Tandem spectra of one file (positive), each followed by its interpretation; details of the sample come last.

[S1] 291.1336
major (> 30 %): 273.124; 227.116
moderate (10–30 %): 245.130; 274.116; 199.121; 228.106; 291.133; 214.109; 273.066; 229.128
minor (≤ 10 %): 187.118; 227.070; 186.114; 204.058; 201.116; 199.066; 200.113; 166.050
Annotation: Ion C15H19N2O4+, likely [M+H]+ of C15H18N2O4; structure open. Elutes at 90 s.
Annotated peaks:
291.133 = C15H19N2O4+ precursor
273.124 = C15H17N2O3+ (loss of H2O)
245.130 = C14H17N2O2+ (loss of CH2O2)
227.116 = C14H15N2O+ (loss of CH2O2 + H2O)
227.070 = C14H11O3+ (loss of CH8N2O)
214.109 = C10H16NO4+ (loss of C5H3N)
199.121 = C13H15N2+ (loss of C2H4O4)
186.114 = C9H16NO3+ (loss of C6H3NO)
166.050 = C8H8NO3+ (loss of C7H11NO)

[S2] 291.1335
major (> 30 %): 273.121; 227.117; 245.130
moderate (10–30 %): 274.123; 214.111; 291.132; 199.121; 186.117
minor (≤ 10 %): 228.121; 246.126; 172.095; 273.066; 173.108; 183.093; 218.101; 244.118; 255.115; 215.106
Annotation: Ion C15H19N2O4+, likely [M+H]+ of C15H18N2O4; structure open. Elutes at 104 s.
Annotated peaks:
291.132 = C15H19N2O4+ precursor
273.121 = C15H17N2O3+ (loss of H2O)
245.130 = C14H17N2O2+ (loss of CH2O2)
227.117 = C14H15N2O+ (loss of CH2O2 + H2O)
199.121 = C13H15N2+ (loss of C2H4O4)
183.093 = C12H11N2+ (loss of C3H8O4)
173.108 = C11H13N2+ (loss of C4H6O4)
172.095 = C8H14NO3+ (loss of C7H5NO)

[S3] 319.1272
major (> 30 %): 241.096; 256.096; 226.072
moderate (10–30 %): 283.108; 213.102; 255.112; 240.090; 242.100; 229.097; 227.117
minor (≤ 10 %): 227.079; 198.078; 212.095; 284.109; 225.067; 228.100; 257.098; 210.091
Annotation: Ion C16H19N2O5+, likely [M+H]+ of C16H18N2O5; structure open. Elutes at 198 s.
Structure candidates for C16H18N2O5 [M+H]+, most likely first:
C=CC1=C(C)C(O)(C=C2NC(=O)C(CCC(=O)O)=C2C)NC1=O, p=10%
C=CC1=C(C)C(=O)NC1(O)C=C1NC(=O)C(CCC(=O)O)=C1C, p=8%
C=CC1=C(C)C(=O)NC1=CC1(O)NC(=O)C(CCC(=O)O)=C1C, p=5%
other, p=77%
Annotated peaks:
283.108 = C16H15N2O3+ (loss of 2 H2O)
256.096 = C15H14NO3+ (loss of CH5NO2)
255.112 = C15H15N2O2+ (loss of CH2O2 + H2O)
241.096 = C14H13N2O2+ (loss of C2H6O3)
229.097 = C13H13N2O2+ (loss of C3H6O3)
228.100 = C14H14NO2+ (loss of C2H5NO3)
227.117 = C14H15N2O+ (loss of C2H4O4)
226.072 = C10H12NO5+ (loss of C6H7N)
225.067 = C13H9N2O2+ (loss of C3H10O3)
213.102 = C13H13N2O+ (loss of C3H6O4)
210.091 = C14H12NO+ (loss of C2H7NO4)

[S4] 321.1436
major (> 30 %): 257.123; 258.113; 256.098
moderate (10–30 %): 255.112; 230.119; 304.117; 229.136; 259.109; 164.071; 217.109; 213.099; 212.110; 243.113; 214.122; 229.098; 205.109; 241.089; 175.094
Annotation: Ion C16H21N2O5+, likely [M+H]+ of C16H20N2O5; structure open. Elutes at 211 s.
Annotated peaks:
304.117 = C16H18NO5+ (loss of NH3)
259.109 = C14H15N2O3+ (loss of C2H6O2)
258.113 = C15H16NO3+ (loss of CH5NO2)
256.098 = C15H14NO3+ (loss of CH7NO2)
255.112 = C15H15N2O2+ (loss of CH6O3)
243.113 = C14H15N2O2+ (loss of C2H6O3)
230.119 = C14H16NO2+ (loss of C2H5NO3)
229.098 = C13H13N2O2+ (loss of C3H8O3)
214.122 = C14H16NO+ (loss of C2H5NO4)
164.071 = C9H10NO2+ (loss of C7H11NO3)

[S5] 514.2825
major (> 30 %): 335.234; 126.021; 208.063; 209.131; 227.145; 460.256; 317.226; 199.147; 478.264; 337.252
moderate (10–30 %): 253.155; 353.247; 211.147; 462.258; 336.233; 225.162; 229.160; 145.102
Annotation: Ion C26H44NO7S+, likely [M+H]+ of C26H43NO7S; structure open. Likely class: Steroids and steroid derivatives. Elutes at 234 s.
Structure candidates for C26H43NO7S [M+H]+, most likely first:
7-oxo-taurodeoxycholate, CC(CCC(=O)NCCS(=O)(=O)O)C1CCC2C3C(=O)CC4CC(O)CCC4(C)C3CC(O)C12C, p=49%
CC(CCC(=O)NCCS(=O)(=O)O)C1CCC23C4C(CC(O)C12C)C1(C)CCC(O)CC1CC43O, p=3%
other, p=48%
Annotated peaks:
478.264 = C26H40NO5S+ (loss of 2 H2O)
335.234 = C24H31O+ (loss of C2H13NO6S)
317.226 = C24H29+ (loss of C2H15NO7S)
225.162 = C17H21+
211.147 = C16H19+
209.131 = C16H17+
208.063 = C7H14NO4S+
199.147 = C15H19+
145.102 = C11H13+
126.021 = C2H8NO3S+

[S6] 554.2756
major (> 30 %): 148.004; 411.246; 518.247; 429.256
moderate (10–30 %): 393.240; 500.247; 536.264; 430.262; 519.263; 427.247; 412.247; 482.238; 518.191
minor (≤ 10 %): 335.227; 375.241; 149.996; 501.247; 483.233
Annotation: Ion C26H45NNaO8S+, likely [M+Na]+ of C26H45NO8S; structure open. Likely class: Steroids and steroid derivatives. Elutes at 234 s.
Structure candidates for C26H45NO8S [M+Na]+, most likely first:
CC(CCC(=O)NCCS(=O)(=O)O)C1CCC2C3C(O)C(O)C4CC(O)CCC4(C)C3CC(O)C12C (in silico), p=8%
CC(CCC(=O)NCCS(=O)(=O)O)C1CCC2C3C(O)CC4C(O)C(O)CCC4(C)C3CC(O)C12C, p=4%
other, p=88%
Annotated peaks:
536.264 = C26H43NNaO7S+ (loss of H2O)
148.004 = C2H7NNaO3S+

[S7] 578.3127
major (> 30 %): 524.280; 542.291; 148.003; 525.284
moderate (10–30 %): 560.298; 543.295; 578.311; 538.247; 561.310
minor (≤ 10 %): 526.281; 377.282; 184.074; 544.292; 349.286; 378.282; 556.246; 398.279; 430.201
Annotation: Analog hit: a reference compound | CC(CCC(O)C(C)C(=O)NCCS(=O)(=O)O)C1CCC2C3C(O)CC4CC(O)CCC4(C)C3CC(O)C12C | [M+Na]+ | delta -18.0106 | -H2O. Ion formula C29H49NNaO7S+. Treat the relationship as a lead only. Elutes at 290 s.
Annotated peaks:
578.311 = C29H49NNaO7S+ precursor
560.298 = C29H47NNaO6S+ (loss of H2O)

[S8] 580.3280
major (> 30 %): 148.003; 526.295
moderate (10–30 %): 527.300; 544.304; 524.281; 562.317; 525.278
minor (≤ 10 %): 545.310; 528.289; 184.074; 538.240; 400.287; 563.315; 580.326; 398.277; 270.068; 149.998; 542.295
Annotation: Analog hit: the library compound | CC(CCC(O)C(C)C(=O)NCCS(=O)(=O)O)C1CCC2C3C(O)CC4CC(O)CCC4(C)C3CC(O)C12C | [M+Na]+ | delta -15.9949 | -O. Ion C29H51NNaO7S+, neutral C29H51NO7S. The scaffold is a hypothesis. Elutes at 295 s.
Annotated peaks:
580.326 = C29H51NNaO7S+ precursor
562.317 = C29H49NNaO6S+ (loss of H2O)
149.998 = C5H5NNaOS+

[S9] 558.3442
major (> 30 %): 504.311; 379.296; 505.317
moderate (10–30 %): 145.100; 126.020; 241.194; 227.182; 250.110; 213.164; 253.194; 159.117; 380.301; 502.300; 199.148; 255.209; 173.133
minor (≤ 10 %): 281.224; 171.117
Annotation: Level 3: related to the [M+H]+ ion of a known compound, CC(CCC(O)C(C)C(=O)NCCS(=O)(=O)O)C1CCC2C3C(O)CC4CC(O)CCC4(C)C3CC(O)C12C, with -O (-15.9949 Da). Ion C29H52NO7S+, neutral C29H51NO7S. The scaffold is a hypothesis. Elutes at 296 s.
Annotated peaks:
504.311 = C29H46NO4S+ (loss of 3 H2O)
379.296 = C27H39O+ (loss of C2H13NO6S)
281.224 = C21H29+
255.209 = C19H27+
253.194 = C19H25+
250.110 = C10H20NO4S+
241.194 = C18H25+
227.182 = C14H27S+
213.164 = C16H21+
199.148 = C15H19+
173.133 = C13H17+
171.117 = C13H15+
159.117 = C12H15+
145.100 = C11H13+
126.020 = C2H8NO3S+

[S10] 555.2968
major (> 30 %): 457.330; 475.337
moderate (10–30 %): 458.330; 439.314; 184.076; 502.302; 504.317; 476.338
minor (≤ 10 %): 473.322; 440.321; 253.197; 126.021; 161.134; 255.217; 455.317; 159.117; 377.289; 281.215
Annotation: Ion C27H48NaO8S+, likely [M+Na]+ of C27H48O8S; structure open. Likely class: Steroids and steroid derivatives. Elutes at 299 s.
Annotated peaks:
475.337 = C27H48NaO5+ (loss of SO3)
473.322 = C27H46NaO5+ (loss of H2O3S)
457.330 = C27H46NaO4+ (loss of H2O4S)
161.134 = C9H21S+
159.117 = C12H15+

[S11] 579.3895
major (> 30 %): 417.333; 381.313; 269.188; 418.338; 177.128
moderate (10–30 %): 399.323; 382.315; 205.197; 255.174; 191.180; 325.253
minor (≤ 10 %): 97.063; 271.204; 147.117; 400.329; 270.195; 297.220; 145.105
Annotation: Ion C33H55O8+, likely [M+H]+ of C33H54O8; structure open. Likely class: Steroids and steroid derivatives. Elutes at 321 s.
Annotated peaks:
417.333 = C27H45O3+ (loss of C6H10O5)
399.323 = C27H43O2+ (loss of C6H12O6)
381.313 = C27H41O+ (loss of C6H14O7)
325.253 = C23H33O+
297.220 = C21H29O+
271.204 = C19H27O+
269.188 = C19H25O+
255.174 = C18H23O+
191.180 = C14H23+
177.128 = C12H17O+
147.117 = C11H15+

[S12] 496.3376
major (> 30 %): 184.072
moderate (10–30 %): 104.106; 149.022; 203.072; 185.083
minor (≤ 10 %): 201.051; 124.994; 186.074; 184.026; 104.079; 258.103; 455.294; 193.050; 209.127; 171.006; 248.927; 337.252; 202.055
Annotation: Level 3: LPC 16:0 | C24H50NO7P | [M+H]+. Elutes at 402 s.
Annotated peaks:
201.051 = C5H14O6P+
193.050 = C10H9O4+
184.072 = C5H15NO4P+
149.022 = C8H5O3+
104.106 = C5H14NO+

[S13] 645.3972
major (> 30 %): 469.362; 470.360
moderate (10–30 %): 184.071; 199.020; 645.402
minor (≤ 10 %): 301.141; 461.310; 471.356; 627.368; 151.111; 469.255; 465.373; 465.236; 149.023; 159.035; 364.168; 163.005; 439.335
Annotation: Ion C35H58NaO9+, likely [M+Na]+ of C35H58O9; structure open. Elutes at 405 s.
Annotated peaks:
645.402 = C35H58NaO9+ precursor
469.362 = C29H50NaO3+ (loss of C6H8O6)
199.020 = C6H8NaO6+

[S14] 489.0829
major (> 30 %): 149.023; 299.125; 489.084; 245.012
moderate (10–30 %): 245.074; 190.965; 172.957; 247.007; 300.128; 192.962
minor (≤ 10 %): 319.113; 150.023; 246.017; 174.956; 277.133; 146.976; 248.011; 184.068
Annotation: Ion C23H24Cl2NaO6+, likely [M+Na]+ of C23H24Cl2O6; structure open. Likely class: Benzene and substituted derivatives. Elutes at 423 s.
Annotated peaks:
489.084 = C23H24Cl2NaO6+ precursor
319.113 = C15H20NaO6+ (loss of C8H4Cl2)
247.007 = C14H9Cl2+
245.074 = C15H14ClO+
149.023 = C8H5O3+
146.976 = C6H5Cl2+

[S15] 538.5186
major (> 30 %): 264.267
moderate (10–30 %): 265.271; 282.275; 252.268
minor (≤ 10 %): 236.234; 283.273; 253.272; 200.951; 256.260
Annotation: Head-group and chain ions give ceramide: Cer 18:1;O2/16:0, C34H67NO3, [M+H]+. Elutes at 564 s.
Annotated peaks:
264.267 = C18H34N+
252.268 = C17H34N+

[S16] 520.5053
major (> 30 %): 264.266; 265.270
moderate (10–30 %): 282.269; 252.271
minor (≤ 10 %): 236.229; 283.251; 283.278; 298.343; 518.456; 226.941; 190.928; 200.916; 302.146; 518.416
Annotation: Level 3: Cer 18:1;O2/16:0 | C34H67NO3 | [M+H-H2O]+. Elutes at 564 s.
Annotated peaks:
264.266 = C18H34N+
252.271 = C17H34N+

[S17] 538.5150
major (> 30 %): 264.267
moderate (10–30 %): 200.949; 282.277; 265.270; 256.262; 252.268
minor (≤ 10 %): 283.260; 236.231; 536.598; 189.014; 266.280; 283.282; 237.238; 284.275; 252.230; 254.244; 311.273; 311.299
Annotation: Head-group and chain ions give ceramide: Cer 18:1;O2/16:0, C34H67NO3, [M+H]+. Elutes at 569 s.
Annotated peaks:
282.277 = C18H36NO+
264.267 = C18H34N+
256.262 = C16H34NO+
252.268 = C17H34N+

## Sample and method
Source given for the study: animalia
Instrument: maXis
Preparation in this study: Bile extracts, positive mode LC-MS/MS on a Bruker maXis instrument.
Method: positive mode LC-MS/MS, maXis
Material: bile
Project: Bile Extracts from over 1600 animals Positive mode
